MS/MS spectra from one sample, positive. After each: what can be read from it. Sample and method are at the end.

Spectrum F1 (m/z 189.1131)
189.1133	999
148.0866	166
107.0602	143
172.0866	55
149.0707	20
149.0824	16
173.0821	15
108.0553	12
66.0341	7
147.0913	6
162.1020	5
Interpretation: Composition C10H13N4+; not identified further. Possibly formed in the source. tR 11.8 min.
Annotated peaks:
- 107.0602 C6H7N2+ (C4H6N2 lost)
- 108.0553 C5H6N3+ (C5H7N lost)
- 148.0866 C8H10N3+ (C2H3N lost)
- 149.0824 C7H9N4+ (C3H4 lost)
- 172.0866 C10H10N3+ (NH3 lost)
- 173.0821 C9H9N4+ (CH4 lost)
- 189.1133 C10H13N4+ precursor

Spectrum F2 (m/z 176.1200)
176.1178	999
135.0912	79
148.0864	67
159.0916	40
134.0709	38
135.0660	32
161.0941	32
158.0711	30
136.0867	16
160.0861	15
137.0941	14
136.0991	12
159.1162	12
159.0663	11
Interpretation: Composition C10H14N3+; not identified further. tR 11.8 min.
Annotated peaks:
- 134.0709 C7H8N3+ (C3H6 lost)
- 135.0912 C8H11N2+ (C2H3N lost)
- 136.0867 C7H10N3+ (C3H4 lost)
- 136.0991 C8H12N2+•
- 137.0941 C7H11N3+•
- 148.0864 C8H10N3+ (C2H4 lost)
- 159.0916 C10H11N2+ (NH3 lost)
- 160.0861 C9H10N3+ (CH4 lost)
- 161.0941 C9H11N3+•
- 176.1178 C10H14N3+ precursor

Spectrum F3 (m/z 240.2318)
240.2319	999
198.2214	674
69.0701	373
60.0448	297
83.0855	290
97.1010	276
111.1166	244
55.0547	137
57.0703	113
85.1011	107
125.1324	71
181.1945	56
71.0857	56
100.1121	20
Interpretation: Composition C15H30NO+; not identified further. tR 11.8 min.
Annotated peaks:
- 55.0547 C4H7+
- 57.0703 C4H9+
- 60.0448 C2H6NO+
- 69.0701 C5H9+
- 71.0857 C5H11+
- 83.0855 C6H11+
- 85.1011 C6H13+
- 97.1010 C7H13+
- 111.1166 C8H15+
- 125.1324 C9H17+
- 181.1945 C13H25+ (C2H5NO lost)
- 198.2214 C13H28N+ (C2H2O lost)
- 240.2319 C15H30NO+ precursor

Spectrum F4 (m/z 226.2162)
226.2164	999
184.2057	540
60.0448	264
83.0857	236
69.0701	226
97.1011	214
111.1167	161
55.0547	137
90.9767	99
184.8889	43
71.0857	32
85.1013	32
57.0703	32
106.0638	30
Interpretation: Composition C14H28NO+; not identified further. tR 11.8 min.
Annotated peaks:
- 55.0547 C4H7+
- 57.0703 C4H9+
- 60.0448 C2H6NO+
- 69.0701 C5H9+
- 71.0857 C5H11+
- 83.0857 C6H11+
- 85.1013 C6H13+
- 97.1011 C7H13+
- 111.1167 C8H15+
- 184.2057 C12H26N+ (C2H2O lost)
- 226.2164 C14H28NO+ precursor

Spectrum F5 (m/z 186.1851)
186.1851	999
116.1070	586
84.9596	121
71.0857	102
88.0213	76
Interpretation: Ion C11H24NO+, likely [M+H]+ of C11H23NO; structure open. tR 5.6 min.
Annotated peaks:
- 71.0857 C5H11+
- 116.1070 C6H14NO+ (C5H10 lost)
- 186.1851 C11H24NO+ precursor
Possible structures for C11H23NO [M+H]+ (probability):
- 0.12 CCC(C)CNC(=O)C(C)C(C)C (in silico)
- 0.08 N-[(2S)-2-methylbutyl]hexanamide, CCCCCC(=O)NCC(C)CC
- 0.08 3-methyl-N-(2-methylbutyl)pentanamide, CCC(C)CNC(=O)CC(C)CC
- 0.07 N-pentylhexanamide, CCCCCNC(=O)CCCCC
- 0.65 other

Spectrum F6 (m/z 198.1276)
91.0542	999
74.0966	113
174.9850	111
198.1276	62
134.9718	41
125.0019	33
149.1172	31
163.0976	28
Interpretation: Composition C14H16N+; not identified further. tR 2.7 min.
Annotated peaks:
- 91.0542 C7H7+
- 198.1276 C14H16N+ precursor

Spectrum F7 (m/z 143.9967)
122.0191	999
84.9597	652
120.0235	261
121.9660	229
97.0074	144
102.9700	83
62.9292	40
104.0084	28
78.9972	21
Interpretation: Unassigned. tR 4.6 min.

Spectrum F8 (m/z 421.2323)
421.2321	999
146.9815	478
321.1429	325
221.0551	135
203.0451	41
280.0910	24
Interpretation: Ion C18H39NaO7P+, likely [M+Na]+ of C18H39O7P; structure open. tR 6.5 min.
Annotated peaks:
- 146.9815 C2H5NaO4P+
- 203.0451 C6H13NaO4P+
- 221.0551 C6H15NaO5P+
- 321.1429 C12H27NaO6P+
- 421.2321 C18H39NaO7P+ precursor
Possible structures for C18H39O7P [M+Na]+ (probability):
- 0.17 Tri(butoxyethyl)phosphate, CCCCOCCOP(=O)(OCCOCCCC)OCCOCCCC
- 0.83 other

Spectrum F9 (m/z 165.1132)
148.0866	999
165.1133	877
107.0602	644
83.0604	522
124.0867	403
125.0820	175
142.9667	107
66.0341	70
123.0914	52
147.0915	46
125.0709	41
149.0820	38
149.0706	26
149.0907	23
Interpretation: Composition C8H13N4+; not identified further. tR 11.8 min.
Annotated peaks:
- 66.0341 C4H4N+ (C4H9N3 lost)
- 83.0604 C4H7N2+ (C4H6N2 lost)
- 107.0602 C6H7N2+ (C2H6N2 lost)
- 123.0914 C7H11N2+ (CH2N2 lost)
- 124.0867 C6H10N3+ (C2H3N lost)
- 125.0820 C5H9N4+ (C3H4 lost)
- 148.0866 C8H10N3+ (NH3 lost)
- 165.1133 C8H13N4+ precursor

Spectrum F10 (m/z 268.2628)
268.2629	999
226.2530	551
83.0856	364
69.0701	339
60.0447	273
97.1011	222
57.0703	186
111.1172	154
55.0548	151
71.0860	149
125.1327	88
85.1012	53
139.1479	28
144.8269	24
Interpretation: Composition C17H34NO+; not identified further. tR 11.8 min.
Annotated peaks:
- 55.0548 C4H7+
- 57.0703 C4H9+
- 60.0447 C2H6NO+
- 69.0701 C5H9+
- 71.0860 C5H11+
- 83.0856 C6H11+
- 85.1012 C6H13+
- 97.1011 C7H13+
- 111.1172 C8H15+
- 125.1327 C9H17+
- 139.1479 C10H19+
- 226.2530 C15H32N+ (C2H2O lost)
- 268.2629 C17H34NO+ precursor

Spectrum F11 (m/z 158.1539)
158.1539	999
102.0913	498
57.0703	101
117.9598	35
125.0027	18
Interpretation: Ion C9H20NO+, likely [M+H]+ of C9H19NO; structure open. tR 4.6 min.
Annotated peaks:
- 57.0703 C4H9+
- 102.0913 C5H12NO+ (C4H8 lost)
- 158.1539 C9H20NO+ precursor

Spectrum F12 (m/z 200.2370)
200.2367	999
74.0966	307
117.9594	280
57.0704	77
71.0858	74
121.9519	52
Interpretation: Composition C13H30N+; not identified further. tR 5.2 min.
Annotated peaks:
- 57.0704 C4H9+
- 71.0858 C5H11+
- 74.0966 C4H12N+
- 200.2367 C13H30N+ precursor

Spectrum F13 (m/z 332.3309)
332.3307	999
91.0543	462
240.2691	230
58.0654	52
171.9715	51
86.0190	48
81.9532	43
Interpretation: Benzyl-dimethyl-tetradecylammonium, CCCCCCCCCCCCCC[N+](C)(C)Cc1ccccc1 or a close isomer (C23H42N, [M]+). tR 7.0 min.
Annotated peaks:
- 58.0654 C3H8N+
- 91.0543 C7H7+
- 240.2691 C16H34N+ (C7H8 lost)
- 332.3307 C23H42N+ precursor
Possible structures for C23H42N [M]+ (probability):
- 0.94 Benzyl-dimethyl-tetradecylammonium, CCCCCCCCCCCCCC[N+](C)(C)Cc1ccccc1
- 0.06 other

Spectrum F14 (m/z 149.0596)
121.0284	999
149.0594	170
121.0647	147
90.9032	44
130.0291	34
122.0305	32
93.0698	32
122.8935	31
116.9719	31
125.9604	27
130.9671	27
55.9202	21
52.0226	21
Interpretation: Composition C9H9O2+; not identified further. tR 5.6 min.
Annotated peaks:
- 121.0284 C7H5O2+ (C2H4 lost)
- 121.0647 C8H9O+ (CO lost)
- 149.0594 C9H9O2+ precursor

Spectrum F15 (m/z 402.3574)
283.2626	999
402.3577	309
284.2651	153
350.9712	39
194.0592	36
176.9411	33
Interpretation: Composition C23H48NO4+; not identified further. tR 6.7 min.
Annotated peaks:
- 283.2626 C18H35O2+
- 402.3577 C23H48NO4+ precursor

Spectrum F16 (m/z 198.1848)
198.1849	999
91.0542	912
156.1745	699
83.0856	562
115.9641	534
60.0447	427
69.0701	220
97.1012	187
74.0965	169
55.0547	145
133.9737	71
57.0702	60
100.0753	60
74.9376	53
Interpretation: Tentative composition C12H24NO+. tR 11.8 min.
Annotated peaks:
- 55.0547 C4H7+
- 57.0702 C4H9+
- 60.0447 C2H6NO+
- 69.0701 C5H9+
- 74.0965 C4H12N+
- 83.0856 C6H11+
- 91.0542 C7H7+
- 97.1012 C7H13+
- 100.0753 C5H10NO+ (C7H14 lost)
- 156.1745 C10H22N+ (C2H2O lost)
- 198.1849 C12H24NO+ precursor

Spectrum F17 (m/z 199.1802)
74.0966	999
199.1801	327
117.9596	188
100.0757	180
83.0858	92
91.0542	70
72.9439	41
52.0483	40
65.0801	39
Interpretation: Ion C11H23N2O+, likely [M+H]+ of C11H22N2O; structure open. Likely class: Organic carbonic acids and derivatives. tR 8.7 min.
Annotated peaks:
- 74.0966 C4H12N+
- 83.0858 C6H11+
- 91.0542 C7H7+
- 100.0757 C5H10NO+ (C6H13N lost)
- 199.1801 C11H23N2O+ precursor
Possible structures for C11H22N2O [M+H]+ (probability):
- 0.20 3-cyclohexyl-1,1-diethylurea, CCN(CC)C(=O)NC1CCCCC1
- 0.80 other

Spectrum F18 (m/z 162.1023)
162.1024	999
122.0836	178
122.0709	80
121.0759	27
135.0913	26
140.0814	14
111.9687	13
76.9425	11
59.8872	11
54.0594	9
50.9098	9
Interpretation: Composition C9H12N3+; not identified further. tR 11.7 min.
Annotated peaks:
- 121.0759 C7H9N2+ (C2H3N lost)
- 122.0709 C6H8N3+ (C3H4 lost)
- 122.0836 C7H10N2+•
- 135.0913 C8H11N2+ (HCN lost)
- 162.1024 C9H12N3+ precursor

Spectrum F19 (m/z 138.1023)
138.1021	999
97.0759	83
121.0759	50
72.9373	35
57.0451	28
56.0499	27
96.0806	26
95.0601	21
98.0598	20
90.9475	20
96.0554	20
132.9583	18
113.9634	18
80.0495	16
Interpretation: Composition C7H12N3+; not identified further. tR 11.8 min.
Annotated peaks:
- 56.0499 C3H6N+ (C4H6N2 lost)
- 57.0451 C2H5N2+ (C5H7N lost)
- 80.0495 C5H6N+ (C2H6N2 lost)
- 95.0601 C5H7N2+ (C2H5N lost)
- 96.0554 C4H6N3+ (C3H6 lost)
- 96.0806 C6H10N+ (CH2N2 lost)
- 97.0759 C5H9N2+ (C2H3N lost)
- 121.0759 C7H9N2+ (NH3 lost)
- 138.1021 C7H12N3+ precursor

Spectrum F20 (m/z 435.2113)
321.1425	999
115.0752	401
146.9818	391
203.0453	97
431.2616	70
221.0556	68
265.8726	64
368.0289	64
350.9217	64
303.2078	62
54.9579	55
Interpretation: Ion C18H37NaO8P+, likely [M+Na]+ of C18H37O8P; structure open. tR 6.2 min.
Annotated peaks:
- 115.0752 C6H11O2+
- 146.9818 C2H5NaO4P+
- 221.0556 C6H15NaO5P+
- 303.2078 C16H32O3P+
- 321.1425 C12H27NaO6P+
Possible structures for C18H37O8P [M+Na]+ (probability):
- 0.11 bis(2-butoxyethyl) 2-(4-oxobutoxy)ethyl phosphate, CCCCOCCOP(=O)(OCCOCCCC)OCCOCCCC=O
- 0.08 CCCCOCCOP(=O)(OCCOCCCC)OCCOC(=O)CCC (in silico)
- 0.03 CCCCOCCOP(=O)(OCCOCCCC)OCCOC(=O)C(C)C (in silico)
- 0.78 other

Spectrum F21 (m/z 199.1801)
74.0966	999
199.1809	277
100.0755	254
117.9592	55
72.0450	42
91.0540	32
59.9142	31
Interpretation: Ion C11H23N2O+, likely [M+H]+ of C11H22N2O; structure open. Likely class: Organic carbonic acids and derivatives. tR 9.2 min.
Annotated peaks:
- 72.0450 C3H6NO+
- 74.0966 C4H12N+
- 100.0755 C5H10NO+ (C6H13N lost)
- 199.1809 C11H23N2O+ precursor
Possible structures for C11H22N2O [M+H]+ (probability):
- 0.20 3-cyclohexyl-1,1-diethylurea, CCN(CC)C(=O)NC1CCCCC1
- 0.80 other

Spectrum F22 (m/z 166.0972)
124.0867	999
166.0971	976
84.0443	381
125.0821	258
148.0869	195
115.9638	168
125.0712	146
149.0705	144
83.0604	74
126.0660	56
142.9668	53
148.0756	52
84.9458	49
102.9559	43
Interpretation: Ion C8H12N3O+, likely [M+H]+ of C8H11N3O; structure open. tR 11.7 min.
Annotated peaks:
- 83.0604 C4H7N2+ (C4H5NO lost)
- 84.0443 C4H6NO+ (C4H6N2 lost)
- 124.0867 C6H10N3+ (C2H2O lost)
- 125.0712 C6H9N2O+ (C2H3N lost)
- 126.0660 C5H8N3O+ (C3H4 lost)
- 148.0869 C8H10N3+ (H2O lost)
- 149.0705 C8H9N2O+ (NH3 lost)
- 166.0971 C8H12N3O+ precursor
Possible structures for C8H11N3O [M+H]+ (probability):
- 0.08 N-(2,5-dimethylpyrimidin-4-yl)acetamide, CC(=O)Nc1nc(C)ncc1C (in silico)
- 0.07 CC(=O)Nc1cnc(C)nc1C (in silico)
- 0.03 1-(4,6-dimethyl-1,3,5-triazin-2-yl)propan-2-one, CC(=O)Cc1nc(C)nc(C)n1
- 0.03 N-(2,6-dimethylpyrimidin-4-yl)acetamide, CC(=O)Nc1cc(C)nc(C)n1 (in silico)
- 0.79 other

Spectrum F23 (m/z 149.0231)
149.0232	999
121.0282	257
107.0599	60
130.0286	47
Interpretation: Composition C8H5O3+; not identified further. tR 8.5 min.
Annotated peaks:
- 121.0282 C7H5O2+ (CO lost)
- 149.0232 C8H5O3+ precursor

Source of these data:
Mass spectrometer: Q Exactive
Run type: blank
Method: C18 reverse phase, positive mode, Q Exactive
Title: ONR Primary - Stool
